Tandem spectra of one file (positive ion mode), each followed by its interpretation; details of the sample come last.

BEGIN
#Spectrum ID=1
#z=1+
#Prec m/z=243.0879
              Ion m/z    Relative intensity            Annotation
             172.0870                   161           C10H10N3+
             190.0970                     7
             198.0658                    27           C11H8N3O+
             200.0818                    38          C11H10N3O+
             216.0769                   153         C11H10N3O2+
             218.0923                     9
             243.0877                   999 C12H11N4O2+ (precursor)
END
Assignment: C12H10N4O2, seen as [M+H]+. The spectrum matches lumichrome, n1c2cc(C)c(C)cc2nc2c(=O)[nH]c(=O)[nH]c12 (MSI level 2). Compound class: Organoheterocyclic compounds > Pteridines and derivatives. RT = 0.7 min

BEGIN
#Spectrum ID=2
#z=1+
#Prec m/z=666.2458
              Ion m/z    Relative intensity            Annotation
              85.0290                   927             C4H5O2+
              97.0289                   202             C5H5O2+
             127.0392                   899             C6H7O3+
             145.0497                   999             C6H9O4+
             163.0601                   171            C6H11O5+
             223.0602                   102           C11H11O5+
             253.0707                    73           C12H13O6+
             271.0812                   120           C12H15O7+
             289.0918                   136           C12H17O8+
             325.1129                   205          C12H21O10+
END
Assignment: Likely formula C24H40O20 ([M+NH4]+, ion C24H44NO20+). Likely class: Organooxygen compounds. RT = 0.4 min.
Structure candidates for C24H40O20 [M+NH4]+, most likely first: 7% Cyclotetraglucose, OCC1OC2OCC3OC(OC4C(O)C(CO)OC(OCC5OC(OC(C1O)C2O)C(O)C(O)C5O)C4O)C(O)C(O)C3O | 5% OC1C2COC3OC(COC4OC(COC5OC(COC(O2)C(O)C1O)C(O)C(O)C5O)C(O)C(O)C4O)C(O)C(O)C3O | 88% other

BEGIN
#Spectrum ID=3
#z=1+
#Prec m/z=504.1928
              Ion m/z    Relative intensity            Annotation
              85.0290                   999             C4H5O2+
              97.0289                   203             C5H5O2+
              99.0446                    67             C5H7O2+
             127.0392                   946             C6H7O3+
             145.0497                   916             C6H9O4+
             163.0601                   124            C6H11O5+
             223.0603                    90           C11H11O5+
             271.0812                   111           C12H15O7+
             289.0918                   111
             325.1129                   110          C12H21O10+
END
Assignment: Likely formula C18H30O15 ([M+NH4]+, ion C18H34NO15+). Likely class: Organooxygen compounds. RT = 0.5 min

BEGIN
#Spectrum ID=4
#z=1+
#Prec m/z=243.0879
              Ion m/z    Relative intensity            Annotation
             172.0870                   149           C10H10N3+
             174.1028                    10
             190.0979                     9
             198.0661                    22           C11H8N3O+
             200.0820                    41          C11H10N3O+
             216.0768                   165         C11H10N3O2+
             218.0925                    10
             243.0877                   999 C12H11N4O2+ (precursor)
END
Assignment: Putatively lumichrome (C12H10N4O2, [M+H]+): Cc1cc2nc3[nH]c(=O)[nH]c(=O)c3nc2cc1C. Class: Organoheterocyclic compounds > Pteridines and derivatives. RT = 1.6 min

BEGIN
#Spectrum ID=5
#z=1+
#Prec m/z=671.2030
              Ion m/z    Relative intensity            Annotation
             185.0422                   136          C6H10NaO5+
             347.0951                   999        C12H20NaO10+
             509.1483                   327        C18H30NaO15+
             671.2011                   993 C24H40NaO20+ (precursor)
END
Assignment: Ion formula C24H40NaO20+; adduct and structure open. RT = 0.4 min

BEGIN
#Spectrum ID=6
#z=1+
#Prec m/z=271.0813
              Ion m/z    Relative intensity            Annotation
              81.0341                   485              C5H5O+
              85.0290                   320             C4H5O2+
              97.0289                   769             C5H5O2+
              99.0445                   569             C5H7O2+
             109.0288                   670             C6H5O2+
             127.0391                   741             C6H7O3+
             181.0496                   364             C9H9O4+
             193.0496                   330            C10H9O4+
             241.0706                   999           C11H13O6+
             271.0811                   413 C12H15O7+ (precursor)
END
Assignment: Ion formula C12H15O7+; adduct and structure open. RT = 0.3 min

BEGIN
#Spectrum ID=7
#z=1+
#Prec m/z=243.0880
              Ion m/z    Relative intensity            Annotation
             170.0712                     6
             172.0869                   141           C10H10N3+
             174.1026                     8
             175.0346                     7
             190.0974                     8
             198.0660                    22           C11H8N3O+
             200.0820                    34          C11H10N3O+
             216.0769                   140         C11H10N3O2+
             218.0924                     6
             243.0876                   999 C12H11N4O2+ (precursor)
END
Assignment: Putatively lumichrome (C12H10N4O2, [M+H]+): Cc1cc2nc3[nH]c(=O)[nH]c(=O)c3nc2cc1C. Belongs to Organoheterocyclic compounds / Pteridines and derivatives. RT = 1.8 min

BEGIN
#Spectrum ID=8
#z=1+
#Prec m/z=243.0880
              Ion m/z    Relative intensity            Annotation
             172.0871                   152           C10H10N3+
             174.1023                     8
             190.0977                     9
             198.0664                    25           C11H8N3O+
             200.0822                    37          C11H10N3O+
             216.0769                   152         C11H10N3O2+
             218.0919                    12
             243.0877                   999 C12H11N4O2+ (precursor)
END
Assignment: Level 2: lumichrome | C12H10N4O2 | [M+H]+ | Cc1cc2nc3[nH]c(=O)[nH]c(=O)c3nc2cc1C. Class: Organoheterocyclic compounds > Pteridines and derivatives. RT = 0.9 min

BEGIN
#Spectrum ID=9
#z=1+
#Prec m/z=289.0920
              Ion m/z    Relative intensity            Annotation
              81.0341                   562              C5H5O+
              85.0290                   308             C4H5O2+
              97.0289                   881             C5H5O2+
              99.0445                   380             C5H7O2+
             109.0288                   518             C6H5O2+
             111.0444                   125             C6H7O2+
             123.0443                   148             C7H7O2+
             127.0392                   999             C6H7O3+
             145.0497                   130             C6H9O4+
             223.0601                   394           C11H11O5+
END
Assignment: Ion formula C12H17O8+; adduct and structure open. RT = 0.5 min

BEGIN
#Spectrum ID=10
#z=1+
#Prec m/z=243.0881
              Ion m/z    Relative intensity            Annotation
             170.0713                     8
             172.0870                   159           C10H10N3+
             190.0976                     9
             198.0664                    21           C11H8N3O+
             200.0818                    37          C11H10N3O+
             216.0769                   151         C11H10N3O2+
             243.0877                   999 C12H11N4O2+ (precursor)
END
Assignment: [M+H]+, C12H10N4O2, Cc1cc2nc3[nH]c(=O)[nH]c(=O)c3nc2cc1C, lumichrome [level 2]. Belongs to Organoheterocyclic compounds / Pteridines and derivatives. RT = 1.2 min

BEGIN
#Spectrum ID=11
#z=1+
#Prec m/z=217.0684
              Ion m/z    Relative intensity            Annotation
              81.0341                    50              C5H5O+
              97.0290                   312             C5H5O2+
              99.0446                    43             C5H7O2+
             109.0288                   160             C6H5O2+
             111.0446                    21             C6H7O2+
             127.0391                    36             C6H7O3+
             139.0392                    40             C7H7O3+
             151.0391                    31
             181.0501                    20
             217.0684                   999 C7H14NaO6+ (precursor)
END
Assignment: Likely formula C7H14O6 ([M+Na]+, ion C7H14NaO6+). RT = 0.4 min.
Structure candidates for C7H14O6 [M+Na]+, most likely first: 16% Methyl beta-galactoside, COC1OC(CO)C(O)C(O)C1O | 6% 3-O-Methyl-Beta-Glucopyranose, COC1C(O)C(O)OC(CO)C1O | 78% other

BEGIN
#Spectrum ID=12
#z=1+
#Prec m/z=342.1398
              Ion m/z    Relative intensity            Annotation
              85.0290                   999             C4H5O2+
              97.0289                   176             C5H5O2+
              99.0446                    73             C5H7O2+
             127.0392                   889             C6H7O3+
             145.0497                   843             C6H9O4+
             163.0601                   117            C6H11O5+
             223.0600                    46           C11H11O5+
             271.0812                    42           C12H15O7+
             289.0917                    42           C12H17O8+
END
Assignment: Likely formula C12H20O10 ([M+NH4]+, ion C12H24NO10+). RT = 0.5 min.
Structure candidates for C12H20O10 [M+NH4]+, most likely first: 11% bis-fructose 2',1:2,1'-dianhydride, OCC1OC2(COC3(CO2)OC(CO)C(O)C3O)C(O)C1O | 10% OCC1OC(O)C(O)C(O)C1OC1OC2COC(C2O)C1O | 10% OCC1OC2OCC3(OCC(O)C(O)C3O)OC2C(O)C1O | 10% OCC1OC2OC3C(OC(CO)C(O)C3O)OC2C(O)C1O | 9% OCC1OC2OCC3(OC(CO)C(O)C3O)OC2C(O)C1O | 50% other

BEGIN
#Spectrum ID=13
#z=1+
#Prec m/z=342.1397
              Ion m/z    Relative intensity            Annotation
              85.0290                   999             C4H5O2+
              97.0288                   149             C5H5O2+
              99.0444                    62             C5H7O2+
             127.0392                   869             C6H7O3+
             145.0496                   731             C6H9O4+
             163.0600                    93            C6H11O5+
             271.0813                    57           C12H15O7+
END
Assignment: Likely formula C12H20O10 ([M+NH4]+, ion C12H24NO10+). RT = 0.7 min.
Structure candidates for C12H20O10 [M+NH4]+, most likely first: 11% bis-fructose 2',1:2,1'-dianhydride, OCC1OC2(COC3(CO2)OC(CO)C(O)C3O)C(O)C1O | 10% OCC1OC(O)C(O)C(O)C1OC1OC2COC(C2O)C1O | 10% OCC1OC2OCC3(OCC(O)C(O)C3O)OC2C(O)C1O | 10% OCC1OC2OC3C(OC(CO)C(O)C3O)OC2C(O)C1O | 9% OCC1OC2OCC3(OC(CO)C(O)C3O)OC2C(O)C1O | 50% other

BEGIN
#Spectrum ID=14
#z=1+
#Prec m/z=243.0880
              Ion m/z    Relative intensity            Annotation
             170.0716                    10
             172.0870                   157           C10H10N3+
             174.1026                     9
             198.0662                    23           C11H8N3O+
             200.0821                    41          C11H10N3O+
             216.0768                   146         C11H10N3O2+
             243.0877                   999 C12H11N4O2+ (precursor)
END
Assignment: Neutral formula C12H10N4O2 ([M+H]+); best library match lumichrome, SMILES c1(C)cc2nc3[nH]c(=O)[nH]c(=O)c3nc2cc1C. Class: Pteridines and derivatives. RT = 2.1 min

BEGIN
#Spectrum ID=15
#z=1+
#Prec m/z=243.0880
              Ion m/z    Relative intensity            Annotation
             145.0765                     7
             172.0870                   152           C10H10N3+
             174.1028                     8
             190.0978                     8
             198.0661                    21           C11H8N3O+
             200.0819                    42          C11H10N3O+
             216.0769                   149         C11H10N3O2+
             218.0929                     8
             243.0878                   999 C12H11N4O2+ (precursor)
END
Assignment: lumichrome, C12H10N4O2, [M+H]+, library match (level 2). SMILES Cc1cc2nc3[nH]c(=O)[nH]c(=O)c3nc2cc1C Isomers are not excluded. Class: Pteridines and derivatives. RT = 2.4 min

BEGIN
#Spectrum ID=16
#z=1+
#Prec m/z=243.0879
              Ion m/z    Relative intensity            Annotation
             172.0870                   152           C10H10N3+
             174.1029                     8
             190.0974                     8
             198.0661                    21           C11H8N3O+
             200.0820                    34          C11H10N3O+
             216.0769                   155         C11H10N3O2+
             218.0922                     7
             243.0878                   999 C12H11N4O2+ (precursor)
END
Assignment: [M+H]+, C12H10N4O2, c12nc3cc(C)c(C)cc3nc1[nH]c(=O)[nH]c2=O, lumichrome [level 2]. (Organoheterocyclic compounds / Pteridines and derivatives). RT = 1.0 min

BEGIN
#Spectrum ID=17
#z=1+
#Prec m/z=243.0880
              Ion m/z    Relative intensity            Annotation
             172.0870                   154           C10H10N3+
             174.1028                     7
             190.0973                     6
             198.0666                    24           C11H8N3O+
             200.0820                    37          C11H10N3O+
             216.0768                   145         C11H10N3O2+
             218.0931                     6
             243.0877                   999 C12H11N4O2+ (precursor)
END
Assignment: [M+H]+ of lumichrome (C12H10N4O2); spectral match. Cc1cc2nc3[nH]c(=O)[nH]c(=O)c3nc2cc1C Stereochemistry is not determined. Belongs to Organoheterocyclic compounds / Pteridines and derivatives. RT = 1.3 min

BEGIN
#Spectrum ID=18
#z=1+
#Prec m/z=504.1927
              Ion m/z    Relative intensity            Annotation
              85.0290                   999             C4H5O2+
              97.0289                   209             C5H5O2+
              99.0445                    79             C5H7O2+
             127.0392                   917             C6H7O3+
             145.0496                   952             C6H9O4+
             163.0601                   156            C6H11O5+
             223.0602                   101           C11H11O5+
             271.0813                    99           C12H15O7+
             289.0918                    98
             325.1128                   105          C12H21O10+
END
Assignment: Likely formula C18H30O15 ([M+NH4]+, ion C18H34NO15+). Likely class: Organooxygen compounds. RT = 0.4 min

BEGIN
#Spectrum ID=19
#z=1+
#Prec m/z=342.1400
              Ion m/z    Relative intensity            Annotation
              85.0291                   999             C4H5O2+
              97.0290                   172             C5H5O2+
              99.0446                    84             C5H7O2+
             127.0392                   849             C6H7O3+
             145.0497                   826             C6H9O4+
             163.0601                    88            C6H11O5+
             223.0604                    43           C11H11O5+
             271.0819                    51           C12H15O7+
             289.0917                    58           C12H17O8+
             325.1130                    52          C12H21O10+
END
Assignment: Likely formula C12H20O10 ([M+NH4]+, ion C12H24NO10+). RT = 0.6 min.
Structure candidates for C12H20O10 [M+NH4]+, most likely first: 11% bis-fructose 2',1:2,1'-dianhydride, OCC1OC2(COC3(CO2)OC(CO)C(O)C3O)C(O)C1O | 10% OCC1OC(O)C(O)C(O)C1OC1OC2COC(C2O)C1O | 10% OCC1OC2OCC3(OCC(O)C(O)C3O)OC2C(O)C1O | 10% OCC1OC2OC3C(OC(CO)C(O)C3O)OC2C(O)C1O | 9% OCC1OC2OCC3(OC(CO)C(O)C3O)OC2C(O)C1O | 50% other

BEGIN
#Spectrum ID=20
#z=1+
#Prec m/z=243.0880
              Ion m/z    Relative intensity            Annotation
             170.0707                     7
             172.0870                   148           C10H10N3+
             174.1031                     8
             198.0658                    21           C11H8N3O+
             200.0820                    32          C11H10N3O+
             216.0768                   150         C11H10N3O2+
             218.0924                    10
             243.0876                   999 C12H11N4O2+ (precursor)
END
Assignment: Neutral formula C12H10N4O2 ([M+H]+); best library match lumichrome, SMILES [nH]1c(=O)[nH]c(=O)c2nc3cc(C)c(C)cc3nc12. Isomers are not excluded. Compound class: Organoheterocyclic compounds > Pteridines and derivatives. RT = 2.2 min

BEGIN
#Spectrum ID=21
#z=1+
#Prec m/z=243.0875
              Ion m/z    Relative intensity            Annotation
             172.0870                   147           C10H10N3+
             174.1026                     7
             198.0664                    22           C11H8N3O+
             200.0817                    38          C11H10N3O+
             216.0769                   152         C11H10N3O2+
             218.0919                     7
             243.0878                   999 C12H11N4O2+ (precursor)
END
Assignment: C12H10N4O2, seen as [M+H]+. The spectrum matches lumichrome, Cc1cc2nc3[nH]c(=O)[nH]c(=O)c3nc2cc1C (MSI level 2). Belongs to Pteridines and derivatives. RT = 0.6 min

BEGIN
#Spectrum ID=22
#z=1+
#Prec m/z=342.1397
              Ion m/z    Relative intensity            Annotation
              85.0290                   999             C4H5O2+
              97.0289                   179             C5H5O2+
              99.0446                    74             C5H7O2+
             109.0288                    40             C6H5O2+
             127.0392                   919             C6H7O3+
             145.0496                   863             C6H9O4+
             163.0601                   123            C6H11O5+
             223.0601                    47           C11H11O5+
             271.0811                    45           C12H15O7+
             289.0918                    42           C12H17O8+
END
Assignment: Likely formula C12H20O10 ([M+NH4]+, ion C12H24NO10+). RT = 0.4 min.
Structure candidates for C12H20O10 [M+NH4]+, most likely first: 11% bis-fructose 2',1:2,1'-dianhydride, OCC1OC2(COC3(CO2)OC(CO)C(O)C3O)C(O)C1O | 10% OCC1OC(O)C(O)C(O)C1OC1OC2COC(C2O)C1O | 10% OCC1OC2OCC3(OCC(O)C(O)C3O)OC2C(O)C1O | 10% OCC1OC2OC3C(OC(CO)C(O)C3O)OC2C(O)C1O | 9% OCC1OC2OCC3(OC(CO)C(O)C3O)OC2C(O)C1O | 50% other

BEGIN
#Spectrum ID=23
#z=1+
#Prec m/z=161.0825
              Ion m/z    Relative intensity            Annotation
              92.0500                    84              C6H6N+
              93.0453                   440             C5H5N2+
              95.0609                   145             C5H7N2+
              96.0450                   189
             111.0556                    97
             119.0607                   163             C7H7N2+
             120.0559                   745             C6H6N3+
             121.0638                   206            C6H7N3+•
             134.0714                   155             C7H8N3+
             161.0824                   999 C8H9N4+ (precursor)
END
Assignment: Ion formula C8H9N4+; adduct and structure open. RT = 0.2 min

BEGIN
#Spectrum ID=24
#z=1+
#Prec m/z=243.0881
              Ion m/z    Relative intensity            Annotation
             172.0870                   160           C10H10N3+
             174.1029                     9
             190.0974                     8
             198.0663                    21           C11H8N3O+
             200.0819                    43          C11H10N3O+
             216.0769                   144         C11H10N3O2+
             218.0925                     9
             243.0878                   999 C12H11N4O2+ (precursor)
END
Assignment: Level 2: lumichrome | C12H10N4O2 | [M+H]+ | Cc1cc2nc3[nH]c(=O)[nH]c(=O)c3nc2cc1C. (Organoheterocyclic compounds / Pteridines and derivatives). RT = 2.5 min

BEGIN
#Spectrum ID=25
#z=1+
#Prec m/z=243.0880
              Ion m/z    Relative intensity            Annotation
             145.0761                     6
             172.0870                   160           C10H10N3+
             174.1024                     9
             190.0973                     7
             198.0659                    24           C11H8N3O+
             200.0818                    34          C11H10N3O+
             216.0769                   155         C11H10N3O2+
             218.0917                     8
             243.0876                   999 C12H11N4O2+ (precursor)
END
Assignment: Level 2: lumichrome | C12H10N4O2 | [M+H]+ | Cc1cc2nc3[nH]c(=O)[nH]c(=O)c3nc2cc1C. (Organoheterocyclic compounds / Pteridines and derivatives). RT = 1.3 min

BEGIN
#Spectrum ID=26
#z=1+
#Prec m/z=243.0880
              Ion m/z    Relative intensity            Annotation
             157.0172                     6
             172.0870                   148           C10H10N3+
             174.1026                     7
             175.0337                     9
             190.0971                     8
             198.0662                    25           C11H8N3O+
             200.0816                    38          C11H10N3O+
             216.0769                   149         C11H10N3O2+
             218.0927                    11
             243.0877                   999 C12H11N4O2+ (precursor)
END
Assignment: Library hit: lumichrome; C12H10N4O2; [M+H]+; Cc1cc2nc3[nH]c(=O)[nH]c(=O)c3nc2cc1C. Class: Organoheterocyclic compounds > Pteridines and derivatives. RT = 1.7 min

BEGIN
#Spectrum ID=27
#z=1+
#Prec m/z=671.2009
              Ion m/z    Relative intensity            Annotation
             185.0423                   128          C6H10NaO5+
             347.0948                   999        C12H20NaO10+
             509.1481                   283        C18H30NaO15+
             671.2008                   873 C24H40NaO20+ (precursor)
END
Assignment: Ion formula C24H40NaO20+; adduct and structure open. RT = 0.4 min

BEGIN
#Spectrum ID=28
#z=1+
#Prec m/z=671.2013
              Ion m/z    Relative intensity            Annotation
             185.0423                   118          C6H10NaO5+
             347.0951                   737        C12H20NaO10+
             509.1481                   269        C18H30NaO15+
             671.2009                   999 C24H40NaO20+ (precursor)
END
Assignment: Ion formula C24H40NaO20+; adduct and structure open. RT = 0.6 min

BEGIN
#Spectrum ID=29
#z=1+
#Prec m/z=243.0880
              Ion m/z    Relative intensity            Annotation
             145.0765                     7
             172.0870                   156           C10H10N3+
             174.1025                     8
             190.0976                     6
             198.0662                    23           C11H8N3O+
             200.0821                    40          C11H10N3O+
             216.0769                   155         C11H10N3O2+
             218.0925                     8
             225.0761                     7
             243.0878                   999 C12H11N4O2+ (precursor)
END
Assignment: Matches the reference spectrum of lumichrome. Formula C12H10N4O2, ion [M+H]+, structure Cc1cc2nc3[nH]c(=O)[nH]c(=O)c3nc2cc1C. Class: Pteridines and derivatives. RT = 1.1 min

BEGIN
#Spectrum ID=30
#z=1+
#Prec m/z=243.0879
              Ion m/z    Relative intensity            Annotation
             172.0871                   162           C10H10N3+
             174.1029                     8
             190.0977                     8
             198.0656                    23           C11H8N3O+
             200.0817                    40          C11H10N3O+
             216.0770                   139         C11H10N3O2+
             218.0923                     9
             243.0878                   999 C12H11N4O2+ (precursor)
END
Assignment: Level 2: lumichrome | C12H10N4O2 | [M+H]+ | Cc1cc2nc3[nH]c(=O)[nH]c(=O)c3nc2cc1C. Belongs to Pteridines and derivatives. RT = 2.0 min

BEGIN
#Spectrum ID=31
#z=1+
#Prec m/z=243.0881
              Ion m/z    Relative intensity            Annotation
             145.0765                     7
             172.0870                   167           C10H10N3+
             198.0657                    28           C11H8N3O+
             200.0823                    35          C11H10N3O+
             216.0769                   151         C11H10N3O2+
             243.0878                   999 C12H11N4O2+ (precursor)
END
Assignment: [M+H]+ of lumichrome (C12H10N4O2); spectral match. Cc1cc2nc3[nH]c(=O)[nH]c(=O)c3nc2cc1C A positional isomer or stereoisomer could give the same spectrum. Compound class: Organoheterocyclic compounds > Pteridines and derivatives. RT = 2.3 min

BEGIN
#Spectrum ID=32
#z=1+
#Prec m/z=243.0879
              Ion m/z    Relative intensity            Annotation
             145.0760                     6
             172.0870                   152           C10H10N3+
             174.1029                    10
             190.0974                     7
             198.0656                    21           C11H8N3O+
             200.0819                    35          C11H10N3O+
             216.0769                   153         C11H10N3O2+
             243.0877                   999 C12H11N4O2+ (precursor)
END
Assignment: [M+H]+, C12H10N4O2, Cc1cc2nc3[nH]c(=O)[nH]c(=O)c3nc2cc1C, lumichrome [level 2]. (Pteridines and derivatives). RT = 0.8 min

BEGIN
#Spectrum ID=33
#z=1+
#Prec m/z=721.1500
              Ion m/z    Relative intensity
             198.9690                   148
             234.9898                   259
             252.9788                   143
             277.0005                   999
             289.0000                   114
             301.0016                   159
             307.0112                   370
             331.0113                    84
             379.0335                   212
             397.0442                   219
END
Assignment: Not annotated. RT = 0.4 min

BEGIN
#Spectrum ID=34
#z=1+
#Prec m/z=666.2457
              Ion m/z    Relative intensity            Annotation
              85.0290                   935             C4H5O2+
              97.0290                   177             C5H5O2+
             127.0393                   897             C6H7O3+
             145.0497                   999             C6H9O4+
             163.0603                   164            C6H11O5+
             223.0605                    86           C11H11O5+
             253.0709                    79           C12H13O6+
             271.0811                   119           C12H15O7+
             289.0920                   162           C12H17O8+
             325.1129                   210          C12H21O10+
END
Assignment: Likely formula C24H40O20 ([M+NH4]+, ion C24H44NO20+). Likely class: Organooxygen compounds. RT = 0.5 min.
Structure candidates for C24H40O20 [M+NH4]+, most likely first: 7% Cyclotetraglucose, OCC1OC2OCC3OC(OC4C(O)C(CO)OC(OCC5OC(OC(C1O)C2O)C(O)C(O)C5O)C4O)C(O)C(O)C3O | 5% OC1C2COC3OC(COC4OC(COC5OC(COC(O2)C(O)C1O)C(O)C(O)C5O)C(O)C(O)C4O)C(O)C(O)C3O | 88% other

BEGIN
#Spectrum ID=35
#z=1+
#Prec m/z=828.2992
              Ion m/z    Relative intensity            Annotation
              85.0290                   949             C4H5O2+
              97.0289                   178             C5H5O2+
             127.0392                   884             C6H7O3+
             145.0497                   999             C6H9O4+
             163.0602                   146            C6H11O5+
             223.0599                   126           C11H11O5+
             253.0708                    82           C12H13O6+
             271.0810                   151           C12H15O7+
             289.0920                   168           C12H17O8+
             325.1130                   387          C12H21O10+
END
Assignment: Likely formula C30H50O25 ([M+NH4]+, ion C30H54NO25+). RT = 0.5 min

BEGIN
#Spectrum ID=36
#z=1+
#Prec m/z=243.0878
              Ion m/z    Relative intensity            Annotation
             172.0871                   167           C10H10N3+
             174.1019                     7
             190.0975                     8
             198.0663                    26           C11H8N3O+
             200.0813                    40          C11H10N3O+
             216.0768                   141         C11H10N3O2+
             243.0877                   999 C12H11N4O2+ (precursor)
END
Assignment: lumichrome, C12H10N4O2, [M+H]+, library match (level 2). SMILES Cc1cc2nc3[nH]c(=O)[nH]c(=O)c3nc2cc1C. (Organoheterocyclic compounds > Pteridines and derivatives). RT = 0.2 min

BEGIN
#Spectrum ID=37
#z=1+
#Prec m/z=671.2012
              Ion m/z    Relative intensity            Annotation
             185.0422                   124          C6H10NaO5+
             347.0950                   999        C12H20NaO10+
             509.1479                   261        C18H30NaO15+
             671.2008                   750 C24H40NaO20+ (precursor)
END
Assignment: Ion formula C24H40NaO20+; adduct and structure open. RT = 0.5 min

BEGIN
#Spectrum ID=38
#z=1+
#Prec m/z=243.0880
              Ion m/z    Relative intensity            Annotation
             172.0870                   153           C10H10N3+
             174.1028                     8
             190.0976                    11
             198.0664                    22           C11H8N3O+
             200.0822                    37          C11H10N3O+
             216.0768                   144         C11H10N3O2+
             218.0925                     9
             243.0877                   999 C12H11N4O2+ (precursor)
END
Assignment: Neutral formula C12H10N4O2 ([M+H]+); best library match lumichrome, SMILES Cc1cc2nc3[nH]c(=O)[nH]c(=O)c3nc2cc1C. A positional isomer or stereoisomer could give the same spectrum. Class: Pteridines and derivatives. RT = 1.9 min

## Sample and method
Organism or sample type: Mus musculus
Acquired on: Q Exactive
Study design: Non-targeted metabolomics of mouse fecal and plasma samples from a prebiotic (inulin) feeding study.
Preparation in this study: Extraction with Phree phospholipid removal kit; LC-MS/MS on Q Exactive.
Treatment: inulin prebiotic
Extract: Phree phospholipid removal kit
Project: Plasma and Fecal Samples
Keywords: metabolomics, plasma
